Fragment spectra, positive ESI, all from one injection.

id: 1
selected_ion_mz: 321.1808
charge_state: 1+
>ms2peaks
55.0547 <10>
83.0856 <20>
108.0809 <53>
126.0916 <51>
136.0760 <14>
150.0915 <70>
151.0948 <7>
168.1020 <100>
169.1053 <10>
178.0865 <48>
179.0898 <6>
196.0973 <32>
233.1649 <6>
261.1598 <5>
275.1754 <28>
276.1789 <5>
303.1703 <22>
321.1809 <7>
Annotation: Composition C17H25N2O4+; not identified further. Eluted at 202 s.

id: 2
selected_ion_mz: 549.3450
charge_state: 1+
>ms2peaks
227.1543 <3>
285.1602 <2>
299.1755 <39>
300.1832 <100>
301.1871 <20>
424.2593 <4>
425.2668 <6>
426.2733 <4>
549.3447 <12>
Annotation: No annotation. Eluted at 221 s.

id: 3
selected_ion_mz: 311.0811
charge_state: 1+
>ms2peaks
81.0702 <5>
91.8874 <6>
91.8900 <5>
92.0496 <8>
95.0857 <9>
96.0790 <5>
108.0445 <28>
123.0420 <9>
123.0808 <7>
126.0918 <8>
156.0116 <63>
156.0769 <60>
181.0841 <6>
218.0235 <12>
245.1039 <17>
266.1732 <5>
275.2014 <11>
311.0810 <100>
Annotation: C12H14N4O4S, [M+H]+: Sulfadimethoxine or an isomer (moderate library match). COc1cc(NS(=O)(=O)c2ccc(N)cc2)nc(OC)n1 The spectrum does not separate it from Sulfadoxine (COc1ncnc(NS(=O)(=O)c2ccc(N)cc2)c1OC). Eluted at 214 s.

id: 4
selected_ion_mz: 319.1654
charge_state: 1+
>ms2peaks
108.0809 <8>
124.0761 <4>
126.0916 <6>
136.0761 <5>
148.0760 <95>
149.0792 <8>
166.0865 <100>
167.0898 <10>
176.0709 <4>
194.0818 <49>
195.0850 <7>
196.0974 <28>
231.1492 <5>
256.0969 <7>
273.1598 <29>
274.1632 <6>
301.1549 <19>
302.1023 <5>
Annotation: Ion C17H23N2O4+, likely [M+H]+ of C17H22N2O4; structure open. Eluted at 191 s.

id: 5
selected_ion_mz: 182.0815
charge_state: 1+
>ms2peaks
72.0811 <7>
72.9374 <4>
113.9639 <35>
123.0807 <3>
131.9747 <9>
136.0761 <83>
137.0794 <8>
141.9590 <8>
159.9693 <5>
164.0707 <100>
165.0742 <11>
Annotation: Ion C9H12NO3+, likely [M+H]+ of C9H11NO3; structure open. Eluted at 199 s.

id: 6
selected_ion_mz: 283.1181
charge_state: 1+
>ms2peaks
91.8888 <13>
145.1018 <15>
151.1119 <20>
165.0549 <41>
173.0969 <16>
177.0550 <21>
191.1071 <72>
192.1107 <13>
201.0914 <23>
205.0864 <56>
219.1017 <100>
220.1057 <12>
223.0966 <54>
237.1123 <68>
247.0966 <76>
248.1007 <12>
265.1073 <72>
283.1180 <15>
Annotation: Ion C14H19O6+, likely [M+H]+ of C14H18O6; structure open. Eluted at 213 s.

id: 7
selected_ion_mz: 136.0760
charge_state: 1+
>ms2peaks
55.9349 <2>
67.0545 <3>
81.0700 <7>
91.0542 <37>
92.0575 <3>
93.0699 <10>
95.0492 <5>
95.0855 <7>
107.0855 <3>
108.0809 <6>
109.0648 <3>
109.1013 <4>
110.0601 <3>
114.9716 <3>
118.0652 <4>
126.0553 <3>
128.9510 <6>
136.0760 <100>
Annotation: Composition C8H10NO+; not identified further. Eluted at 174 s.

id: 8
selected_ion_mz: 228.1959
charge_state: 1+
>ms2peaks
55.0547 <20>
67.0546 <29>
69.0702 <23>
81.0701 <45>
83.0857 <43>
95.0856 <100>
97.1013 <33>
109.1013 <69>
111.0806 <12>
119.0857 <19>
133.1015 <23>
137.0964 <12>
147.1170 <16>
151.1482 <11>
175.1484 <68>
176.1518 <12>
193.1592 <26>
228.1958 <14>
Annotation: Composition C13H26NO2+; not identified further. Eluted at 258 s.

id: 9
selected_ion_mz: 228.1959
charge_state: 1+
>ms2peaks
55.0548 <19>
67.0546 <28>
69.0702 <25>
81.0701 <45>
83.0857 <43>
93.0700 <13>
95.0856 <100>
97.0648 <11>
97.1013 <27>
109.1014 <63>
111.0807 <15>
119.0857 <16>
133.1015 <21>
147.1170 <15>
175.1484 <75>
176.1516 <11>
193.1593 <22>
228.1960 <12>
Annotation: Composition C13H26NO2+; not identified further. Likely class: Fatty Acyls. Eluted at 237 s.

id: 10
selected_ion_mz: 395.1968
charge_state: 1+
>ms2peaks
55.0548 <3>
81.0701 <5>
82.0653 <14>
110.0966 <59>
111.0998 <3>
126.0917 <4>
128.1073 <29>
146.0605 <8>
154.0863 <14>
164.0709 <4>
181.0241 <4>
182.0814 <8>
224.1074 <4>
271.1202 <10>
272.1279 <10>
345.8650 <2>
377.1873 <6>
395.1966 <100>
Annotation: Ion C23H27N2O4+, likely [M+H]+ of C23H26N2O4; structure open. Eluted at 178 s.
Chance of each structure for C23H26N2O4 [M+H]+: O=C(O)c1cccc(CNC(C(=O)OC2CN3CCC2CC3)c2ccccc2)c1, p=7% | O=C(O)c1ccc(CNC(C(=O)OC2CN3CCC2CC3)c2ccccc2)cc1, p=3% | something else, p=90%

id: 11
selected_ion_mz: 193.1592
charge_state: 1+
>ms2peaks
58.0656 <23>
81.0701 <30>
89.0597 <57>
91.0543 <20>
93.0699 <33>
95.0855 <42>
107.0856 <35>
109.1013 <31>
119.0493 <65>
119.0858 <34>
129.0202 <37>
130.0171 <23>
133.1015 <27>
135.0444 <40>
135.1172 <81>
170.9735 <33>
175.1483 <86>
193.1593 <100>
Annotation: Composition C13H21O+; not identified further. Possibly formed in the source. Eluted at 245 s.

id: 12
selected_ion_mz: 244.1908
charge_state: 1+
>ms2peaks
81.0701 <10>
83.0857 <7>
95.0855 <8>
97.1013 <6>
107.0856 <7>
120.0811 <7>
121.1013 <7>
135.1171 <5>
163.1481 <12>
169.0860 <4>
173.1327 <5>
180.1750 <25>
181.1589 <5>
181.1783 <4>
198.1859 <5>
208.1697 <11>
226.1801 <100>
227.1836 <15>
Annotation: Ion C13H26NO3+, likely [M+H]+ of C13H25NO3; structure open. Likely class: Fatty Acyls. Eluted at 238 s.
Chance of each structure for C13H25NO3 [M+H]+: 13-amino-13-oxotridecanoic acid, NC(=O)CCCCCCCCCCCC(=O)O (in silico), p=21% | something else, p=79%

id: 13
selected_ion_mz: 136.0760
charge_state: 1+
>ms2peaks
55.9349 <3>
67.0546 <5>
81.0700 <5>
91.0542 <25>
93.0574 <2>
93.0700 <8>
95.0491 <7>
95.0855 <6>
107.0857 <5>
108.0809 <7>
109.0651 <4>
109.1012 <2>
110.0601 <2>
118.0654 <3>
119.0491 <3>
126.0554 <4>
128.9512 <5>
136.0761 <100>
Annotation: Composition C8H10NO+; not identified further. Eluted at 197 s.

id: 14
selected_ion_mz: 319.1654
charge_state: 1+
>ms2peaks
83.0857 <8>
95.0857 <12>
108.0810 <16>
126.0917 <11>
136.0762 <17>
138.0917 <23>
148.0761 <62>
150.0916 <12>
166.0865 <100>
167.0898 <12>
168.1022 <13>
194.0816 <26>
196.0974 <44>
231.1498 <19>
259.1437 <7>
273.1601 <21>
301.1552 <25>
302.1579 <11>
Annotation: Composition C17H23N2O4+; not identified further. Eluted at 217 s.

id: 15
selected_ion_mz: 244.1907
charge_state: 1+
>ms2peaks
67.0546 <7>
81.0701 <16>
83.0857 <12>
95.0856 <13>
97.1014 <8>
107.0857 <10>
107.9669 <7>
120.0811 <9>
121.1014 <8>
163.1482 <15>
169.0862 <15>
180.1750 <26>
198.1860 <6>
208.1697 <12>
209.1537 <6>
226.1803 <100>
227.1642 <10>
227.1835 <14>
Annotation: Composition C13H26NO3+; not identified further. Likely class: Fatty Acyls. Eluted at 263 s.

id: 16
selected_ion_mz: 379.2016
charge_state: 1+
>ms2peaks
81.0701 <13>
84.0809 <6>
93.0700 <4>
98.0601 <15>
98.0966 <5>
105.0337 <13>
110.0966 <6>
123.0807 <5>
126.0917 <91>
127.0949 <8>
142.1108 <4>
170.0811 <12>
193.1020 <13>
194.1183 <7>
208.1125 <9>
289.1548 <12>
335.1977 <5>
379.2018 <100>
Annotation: Ion C23H27N2O3+, likely [M+H]+ of C23H26N2O3; structure open. Likely class: Tetrahydroisoquinolines. Eluted at 226 s.
Chance of each structure for C23H26N2O3 [M+H]+: O=C(OC1C[N+]2([O-])CCC1CC2)N1CCc2ccccc2C1c1ccccc1, p=45% | O=C(OC1CN2CCC1C(O)C2)N1CCc2ccccc2C1c1ccccc1 (in silico), p=6% | something else, p=49%

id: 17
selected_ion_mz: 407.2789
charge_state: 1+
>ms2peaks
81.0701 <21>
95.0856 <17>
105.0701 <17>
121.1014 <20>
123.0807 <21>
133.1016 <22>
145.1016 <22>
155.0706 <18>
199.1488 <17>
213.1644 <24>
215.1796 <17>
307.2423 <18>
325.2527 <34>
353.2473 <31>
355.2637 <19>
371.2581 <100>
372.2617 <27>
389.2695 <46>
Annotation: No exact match. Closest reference: 12-Ketolithocholic acid, CC(CCC(=O)O)C1CCC2C3CCC4CC(O)CCC4(C)C3CC(=O)C12C ([M+H]+ 391.2843), shifted by +15.9949 (+O). That gives C24H38O5 ([M+H]+). The scaffold is a hypothesis. Eluted at 246 s.

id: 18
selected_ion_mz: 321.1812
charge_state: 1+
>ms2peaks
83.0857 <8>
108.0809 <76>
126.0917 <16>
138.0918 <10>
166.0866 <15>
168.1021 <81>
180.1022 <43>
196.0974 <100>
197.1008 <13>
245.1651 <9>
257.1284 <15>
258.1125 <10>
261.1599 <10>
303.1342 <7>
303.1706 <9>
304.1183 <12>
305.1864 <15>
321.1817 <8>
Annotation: Tentative composition C17H25N2O4+. Eluted at 185 s.

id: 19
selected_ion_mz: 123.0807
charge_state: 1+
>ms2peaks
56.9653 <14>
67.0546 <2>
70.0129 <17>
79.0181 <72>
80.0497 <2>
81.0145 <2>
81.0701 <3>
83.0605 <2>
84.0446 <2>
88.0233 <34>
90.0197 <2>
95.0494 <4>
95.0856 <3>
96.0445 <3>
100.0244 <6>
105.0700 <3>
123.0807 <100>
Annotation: Ion C8H11O+, likely [M+H]+ of C8H10O; structure open. Eluted at 216 s.

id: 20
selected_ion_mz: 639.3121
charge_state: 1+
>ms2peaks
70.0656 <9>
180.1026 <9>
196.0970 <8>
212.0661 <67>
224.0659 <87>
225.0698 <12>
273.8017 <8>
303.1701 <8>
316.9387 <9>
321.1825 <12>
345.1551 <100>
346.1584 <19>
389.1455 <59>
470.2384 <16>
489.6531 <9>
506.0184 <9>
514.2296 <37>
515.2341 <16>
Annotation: Unassigned. Eluted at 203 s.

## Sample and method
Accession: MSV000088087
